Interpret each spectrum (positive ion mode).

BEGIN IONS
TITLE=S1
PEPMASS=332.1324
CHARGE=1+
108.0792 188 C7H10N+
109.0839 15
123.0548 6
123.0681 10
124.0742 38 C7H10NO+
134.0584 26 C8H8NO+
136.0741 57 C8H10NO+
152.0688 307 C8H10NO2+
153.0727 28
170.0805 39 C8H12NO3+
314.0619 7
314.1213 222 C14H20NO7+ loss of H2O
315.1279 28
316.1315 7
332.1328 999 C14H22NO8+ precursor
END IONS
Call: Formula C14H21NO8, ion [M+H]+. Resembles Pyridoxine + O-Hex (Cc1ncc(COC2OC(CO)C(O)C(O)C2O)c(CO)c1O) but not peak for peak; possibly an isomer. Belongs to Organoheterocyclic compounds > Pyridines and derivatives. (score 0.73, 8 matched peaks). Observed at 23 s.

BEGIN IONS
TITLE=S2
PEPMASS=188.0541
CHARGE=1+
84.0450 23
87.0038 21
93.1264 24
102.0539 110 C4H8NO2+ loss of C3H2O3
114.0546 70 C5H8NO2+ loss of C2H2O3
130.0831 32
142.0493 632 C6H8NO3+ loss of CH2O2
143.0509 50
170.0432 999 C7H8NO4+ loss of H2O
171.0454 67
188.0538 374 C7H10NO5+ precursor
END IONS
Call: Ion formula C7H10NO5+; adduct and structure open. Likely class: Carboxylic acids and derivatives. Confidence 1.00. Observed at 26 s.
Structure candidates for C7H9NO5 [M+H]+, most likely first: Macpca, O=C(O)CC(=O)NC1(C(=O)O)CC1 24% | something else 76%

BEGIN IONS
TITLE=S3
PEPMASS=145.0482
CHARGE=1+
81.0323 91 C5H5O+ loss of CH2O2 + H2O
85.0282 568 C4H5O2+ loss of C2H4O2
97.0271 649 C5H5O2+ loss of CH4O2
98.0599 166
99.0461 136
101.0191 72
109.0257 157
111.0428 100
127.0371 263 C6H7O3+ loss of H2O
128.0441 118
138.9698 69
145.0480 999 C6H9O4+ precursor
END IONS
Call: Ion formula C6H9O4+; adduct and structure open. Confidence 1.00. Observed at 36 s.

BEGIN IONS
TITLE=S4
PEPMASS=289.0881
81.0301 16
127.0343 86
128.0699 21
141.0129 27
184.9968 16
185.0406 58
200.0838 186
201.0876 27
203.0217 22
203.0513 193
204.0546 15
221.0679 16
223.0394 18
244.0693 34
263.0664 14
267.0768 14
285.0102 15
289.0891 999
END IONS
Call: No confident match or formula. Observed at 37 s.

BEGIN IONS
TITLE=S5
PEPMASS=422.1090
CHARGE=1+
85.0278 74 C4H5O2+
143.0155 142 C6H7O2S+
145.0564 56
147.0464 37
171.0090 999 C7H7O3S+
172.0152 78
173.0085 38
177.0561 97 C7H13O3S+
196.0068 40 C4H6NO8+
211.9998 37
260.0591 667 C6H14NO10+
260.1268 35
261.0550 59 C14H13O3S+
262.0517 45 C13H12NO3S+
302.0699 40
341.0104 36
404.0519 38
422.1107 194 C16H24NO10S+ precursor
END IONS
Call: C16H24NO10S+; most likely C16H23NO10S as [M+H]+. No structure assigned. Confidence 0.91. Observed at 41 s.

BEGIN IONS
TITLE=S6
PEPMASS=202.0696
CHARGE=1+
105.0296 39
110.9769 58
114.0535 278 C5H8NO2+ loss of C3H4O3
116.0699 78 C5H10NO2+ loss of C3H2O3
121.1035 33
138.0527 65
142.0483 78 C6H8NO3+ loss of C2H4O2
154.0164 70
155.9727 43
156.0638 781 C7H10NO3+ loss of CH2O2
157.0675 148
169.0355 44
172.0262 62
179.0548 36
184.0582 487 C8H10NO4+ loss of H2O
185.0604 59
190.0381 98
202.0691 999 C8H12NO5+ precursor
END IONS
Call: Ion formula C8H12NO5+; adduct and structure open. Confidence 0.99. Observed at 49 s.

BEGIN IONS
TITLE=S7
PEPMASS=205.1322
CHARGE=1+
115.0521 7
118.0642 12 C8H8N+ loss of C4H9NO
132.0425 26 C8H6NO+ loss of C4H11N
132.0828 40
134.0574 13
142.0639 12 C10H8N+ loss of C2H9NO
160.0742 282 C10H10NO+ loss of C2H7N
161.0791 24
205.1323 999 C12H17N2O+ precursor
END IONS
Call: C12H17N2O+; most likely C12H16N2O as [M+H]+. No structure assigned. Likely class: Indoles and derivatives. Confidence 0.94. Observed at 65 s.
Structure candidates for C12H16N2O [M+H]+, most likely first: Psilocin, CN(C)CCc1c[nH]c2cccc(O)c12 10% | CN(C)CCC1C(=O)Nc2ccccc21 (in silico) 4% | Bufotenine, CN(C)CCc1c[nH]c2ccc(O)cc12 4% | something else 82%

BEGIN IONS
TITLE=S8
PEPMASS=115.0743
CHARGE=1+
97.0641 458 C6H9O+ loss of H2O
98.0652 56
100.9399 42
108.9574 107
115.0741 999 C6H11O2+ precursor
END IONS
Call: C6H11O2+; most likely C6H10O2 as [M+H]+. No structure assigned. Confidence 0.91. Observed at 65 s.
Structure candidates for C6H10O2 [M+H]+, most likely first: Caprolactone, O=C1CCCCCO1 31% | 5-Hexanolide, CC1CCCC(=O)O1 4% | Hexane-2,5-dione, CC(=O)CCC(C)=O 4% | Gamma-Caprolactone, CCC1CCC(=O)O1 3% | something else 58%

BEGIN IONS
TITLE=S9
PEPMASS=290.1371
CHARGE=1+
144.0789 44 C10H10N+
172.0736 99 C11H10NO+
188.0675 16
190.0821 15
200.0708 66
202.0851 217 C12H12NO2+ loss of C4H8O2
216.0633 16
216.1003 40 C13H14NO2+ loss of C3H6O2
218.0803 30
230.1159 313 C14H16NO2+ loss of C2H4O2
231.1199 48
232.0943 23 C13H14NO3+ loss of C3H6O
244.1326 43
254.1163 31 C16H16NO2+ loss of 2 H2O
260.1287 23
272.1265 152 C16H18NO3+ loss of H2O
273.1275 22
290.1367 999 C16H20NO4+ precursor
END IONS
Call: Level 3: related to the [M+H]+ ion of Dubinidine, COc1c2c(nc3ccccc13)OC(C(C)(O)CO)C2, with +CH2 (+14.0157 Da). So [M+H]+ of C16H19NO4. The formula is firmer than the structure. Observed at 97 s.

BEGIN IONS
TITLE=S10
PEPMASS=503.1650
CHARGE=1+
88.0381 41 C3H6NO2+
91.0529 57 C7H7+
116.0331 22
134.0434 475 C4H8NO4+
193.0473 106 C10H9O4+
234.0736 79 C12H12NO4+
252.0850 999 C12H14NO5+
253.0879 125
355.1029 25
END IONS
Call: Ion formula C24H27N2O10+; adduct and structure open. Confidence 0.99. Observed at 104 s.

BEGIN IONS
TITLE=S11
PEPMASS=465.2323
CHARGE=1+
93.0709 28
94.0707 24
95.0860 42
109.0993 47 C8H13+
115.0377 60 C5H7O3+
133.0481 182 C5H9O4+
135.1153 259 C10H15+
136.1210 59
145.0460 36
153.1260 999 C10H17O+
154.1306 83
161.1277 39
171.1368 90 C10H19O2+
201.1605 58
295.0994 67 C11H19O9+
315.1788 27
403.1319 57
404.1373 33
END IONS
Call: Ion formula C21H37O11+; adduct and structure open. Confidence 1.00. Observed at 118 s.

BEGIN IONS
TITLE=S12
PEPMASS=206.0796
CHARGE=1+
105.0343 51
118.0650 83 C8H8N+ loss of C3H4O3
120.0792 811 C8H10N+ loss of C3H2O3
121.0841 111
128.0477 49 C9H6N+ loss of C2H6O3
134.0338 60
146.0612 87
147.0392 75
162.0269 137
166.0329 55
175.0376 209 C10H7O3+ loss of CH5N
177.0497 106
184.0430 113
184.9737 77
188.0675 198
189.0513 144
194.2022 59
206.0789 999 C11H12NO3+ precursor
END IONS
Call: Ion formula C11H12NO3+; adduct and structure open. Possibly formed in the source. Confidence 0.97. Observed at 119 s.

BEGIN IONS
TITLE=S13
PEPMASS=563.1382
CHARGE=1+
119.0470 41
147.0427 295 C9H7O2+
175.0370 212 C10H7O3+
207.0635 999 C11H11O4+
208.0662 114
END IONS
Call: Ion formula C26H27O14+; adduct and structure open. Confidence 0.98. Observed at 139 s.

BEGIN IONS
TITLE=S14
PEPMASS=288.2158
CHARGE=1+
95.0852 67 C7H11+
101.0567 93
107.0856 80
119.0847 97 C9H11+
121.0979 80
127.0742 121 C7H11O2+
175.1092 361
175.1476 102 C13H19+
176.1164 115
179.1074 66
188.0670 86
199.1505 82
217.1571 320 C15H21O+ loss of H9NO3
235.1679 999 C15H23O2+ loss of 2 H2O + NH3
236.1697 156
253.1777 288 C15H25O3+ loss of H2O + NH3
286.1309 92
288.2159 411 C15H30NO4+ precursor
END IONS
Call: Ion formula C15H30NO4+; adduct and structure open. Confidence 0.96. Observed at 145 s.

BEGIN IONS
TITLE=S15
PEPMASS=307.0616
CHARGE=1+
113.0052 62 C5H5OS+
131.0508 78
173.0587 239 C11H9O2+
175.0383 69 C10H7O3+
186.0302 79
187.0255 78
189.0533 389 C11H9O3+
190.0553 62
201.0535 397 C12H9O3+
203.0285 103
227.0681 90 C14H11O3+ loss of CH4O2S
243.0659 140
255.0658 83
261.0551 902 C14H13O3S+ loss of CH2O2
262.0599 98
289.0511 999 C15H13O4S+ loss of H2O
290.0571 70
307.0622 864 C15H15O5S+ precursor
END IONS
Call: C15H15O5S+; most likely C15H14O5S as [M+H]+. No structure assigned. Confidence 0.90. Observed at 158 s.

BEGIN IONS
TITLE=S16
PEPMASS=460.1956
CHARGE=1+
121.0646 88 C8H9O+
147.0423 305 C9H7O2+
148.0434 43
178.0826 49
213.0899 26
219.0165 21
219.1668 20
227.0405 22
298.1420 999 C18H20NO3+
299.1472 162
314.1542 49
340.1567 38
457.2477 32
458.2292 29
460.1947 407 C24H30NO8+ precursor
END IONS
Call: C24H30NO8+; most likely C24H29NO8 as [M+H]+. No structure assigned. Confidence 0.90. Observed at 159 s.
Structure candidates for C24H29NO8 [M+H]+, most likely first: CN(CCc1ccc(OC2OC(CO)C(O)C(O)C2O)cc1)C(=O)C=Cc1ccc(O)cc1 (in silico) 10% | something else 90%

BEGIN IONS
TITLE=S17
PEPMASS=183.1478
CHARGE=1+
85.0633 23
156.1367 944 C9H18NO+ loss of HCN
157.1405 94
183.1477 999 C10H19N2O+ precursor
END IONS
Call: C10H19N2O+; most likely C10H18N2O as [M+H]+. No structure assigned. Confidence 0.96. Observed at 172 s.

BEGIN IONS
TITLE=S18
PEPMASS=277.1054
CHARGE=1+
121.0650 13
131.0463 9
133.0630 12 C9H9O+
160.0502 30 C10H8O2+•
161.0573 15 C10H9O2+
162.0336 7
175.0375 11
177.0523 15 C10H9O3+
189.0543 7
190.0591 10
191.0326 126 C10H7O4+ loss of C5H10O
192.0348 18
205.0483 291 C11H9O4+ loss of C4H8O
206.0550 104 C11H10O4+•
219.0629 14 C12H11O4+ loss of C3H6O
275.1608 8
277.1061 999 C15H17O5+ precursor
END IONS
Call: C15H17O5+; most likely C15H16O5 as [M+H]+. No structure assigned. Likely class: Coumarins and derivatives. Confidence 1.00. Observed at 187 s.

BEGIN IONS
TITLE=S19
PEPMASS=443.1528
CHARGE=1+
81.0332 36
85.0280 99 C4H5O2+
87.0066 33
105.0178 126 C3H5O4+
127.0382 187 C6H7O3+
145.0469 191
154.0606 150 C8H10O3+•
159.0282 67 C6H7O5+
163.0743 162 C10H11O2+
195.1006 999 C11H15O3+
196.1042 125
205.0825 34
219.0980 49
231.0477 79 C9H11O7+
249.0573 43
285.1120 60
303.1208 107 C17H19O5+
441.2409 35
END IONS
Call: C20H27O11+; most likely C20H26O11 as [M+H]+. No structure assigned. Confidence 0.92. Observed at 198 s.

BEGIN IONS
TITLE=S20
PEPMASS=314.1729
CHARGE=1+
116.0676 119
133.0986 103
144.0555 74
145.0598 80
149.0548 68
158.0703 80
171.0789 113 C12H11O+
171.1145 113 C13H15+
184.0868 262 C13H12O+•
199.1093 999 C14H15O+
200.1128 239
203.1758 117
244.9959 124
253.0599 64
272.1133 126
281.1167 144
282.1263 76
312.1261 173
END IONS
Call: Ion formula C19H24NO3+; adduct and structure open. Confidence 1.00. Observed at 204 s.

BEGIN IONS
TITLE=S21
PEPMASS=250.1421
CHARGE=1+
87.0799 82 C5H11O+
120.0436 106 C7H6NO+
121.0617 62
127.0442 58
132.0415 73
133.0492 292
141.0596 92
149.0455 84
161.0630 76
163.0657 60
164.0683 999 C9H10NO2+ loss of C5H10O
165.0724 87
175.1084 60
203.1749 68
217.0705 58
224.0043 71
247.0677 444
250.1416 77 C14H20NO3+ precursor
END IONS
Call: Ion formula C14H20NO3+; adduct and structure open. Confidence 0.97. Observed at 212 s.

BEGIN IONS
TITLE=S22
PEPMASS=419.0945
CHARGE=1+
105.0328 999 C7H5O+
106.0355 99
181.0472 26
183.1095 30
202.9619 25
227.0589 25
251.0501 77
252.0569 35
279.0481 93 C13H11O7+
297.0591 122
298.1169 28
300.0835 40
309.1895 26
351.0934 26
377.1236 29
383.0837 120
401.0837 85 C20H17O9+ loss of H2O
417.1461 29
END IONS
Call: Ion formula C20H19O10+; adduct and structure open. Confidence 0.91. Observed at 228 s.

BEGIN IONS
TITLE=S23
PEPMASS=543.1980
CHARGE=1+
213.0379 25
243.1004 92
281.0776 20
282.1093 33
283.0926 999 C15H16NaO4+
284.0952 144
301.1037 331 C17H17O5+
302.1067 39
324.1209 31
335.0781 22
END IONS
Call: Ion formula C30H32NaO8+; adduct and structure open. Confidence 0.94. Observed at 239 s.

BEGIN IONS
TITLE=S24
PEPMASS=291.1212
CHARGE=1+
176.0485 12
189.0551 17
191.0287 12
202.0247 12 C11H6O4+•
203.0330 11 C11H7O4+ loss of C5H12O
205.0446 8
217.0470 112 C12H9O4+ loss of C4H10O
218.0561 23 C12H10O4+•
229.0884 8
233.0776 36
242.0890 10
243.0688 12
245.0810 28
259.0946 11 C15H15O4+ loss of CH4O
261.0717 28
270.1093 10
274.1103 13
291.1209 999 C16H19O5+ precursor
END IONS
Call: Ion formula C16H19O5+; adduct and structure open. Confidence 0.98. Observed at 242 s.

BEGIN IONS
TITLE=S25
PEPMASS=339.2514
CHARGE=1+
85.0634 29
119.0847 58 C9H11+
145.1000 57 C11H13+
147.1163 87 C11H15+
159.1147 136 C12H15+
161.1317 136 C12H17+
162.1323 29
163.1088 31
175.1456 39
177.1630 37
201.1618 363
202.1663 52
219.1723 999 C15H23O+
220.1783 82
237.1835 134 C15H25O2+
321.2412 158
337.1048 48
339.2515 976 C20H35O4+ precursor
END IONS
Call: C20H35O4+; most likely C20H34O4 as [M+H]+. No structure assigned. Confidence 0.93. Observed at 257 s.

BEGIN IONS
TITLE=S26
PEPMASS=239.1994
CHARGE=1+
81.0696 118 C6H9+
107.0865 215
109.0980 88
121.0997 140 C9H13+
133.0990 130
147.1190 235
151.1173 80
161.1313 213 C12H17+ loss of C3H10O2
162.1290 90
163.1458 481 C12H19+ loss of C3H8O2
164.1510 83
169.8948 78
190.0297 85
203.1780 999 C15H23+ loss of 2 H2O
204.1829 175
220.1771 108
221.1915 839
222.1973 78
END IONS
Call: Ion formula C15H27O2+; adduct and structure open. Confidence 1.00. Observed at 313 s.

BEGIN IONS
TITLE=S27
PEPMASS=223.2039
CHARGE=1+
83.0865 64
87.0432 53
95.0830 131
97.1023 109
107.0853 53 C8H11+
125.1299 58
149.1308 532 C11H17+ loss of C4H10O
158.9697 71
163.1458 54 C12H19+ loss of C3H8O
178.0557 54
181.9838 58
191.0525 58
198.9500 60
199.9977 62
205.1935 999 C15H25+ loss of H2O
206.1956 122
216.9638 89
223.2021 102 C15H27O+ precursor
END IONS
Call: C15H27O+; most likely C15H26O as [M+H]+. No structure assigned. Confidence 0.96. Observed at 418 s.
Structure candidates for C15H26O [M+H]+, most likely first: Patchoulol, CC1CCC2(O)C(C)(C)C3CCC2(C)C1C3 46% | CC1=CCC(C)(C)CC2C(C)CCC2(O)C1 5% | 2,2,4,9-tetramethyltricyclo[5.4.0.04,8]undecan-8-ol, CC1CCC2C3CCC(C)(CC2(C)C)C13O 4% | something else 45%

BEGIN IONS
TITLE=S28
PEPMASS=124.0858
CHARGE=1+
82.0647 8 C5H8N+ loss of CH2N2
83.0597 21 C4H7N2+ loss of C2H3N
107.0582 10
124.0858 999 C6H10N3+ precursor
END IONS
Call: Ion formula C6H10N3+; adduct and structure open. Confidence 1.00. Observed at 746 s.

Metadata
Organism: Citrus sinensis
Mass spectrometer: maXis 4G
Preparation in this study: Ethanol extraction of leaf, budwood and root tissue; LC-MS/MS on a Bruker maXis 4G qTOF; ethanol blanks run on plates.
Run details: setting: orchard grove; genotype: rootstock Sour Orange; disease rating: 3; strain: Parson Brown scion; extract: ethanol; material: Budwood; health: Sick
Title: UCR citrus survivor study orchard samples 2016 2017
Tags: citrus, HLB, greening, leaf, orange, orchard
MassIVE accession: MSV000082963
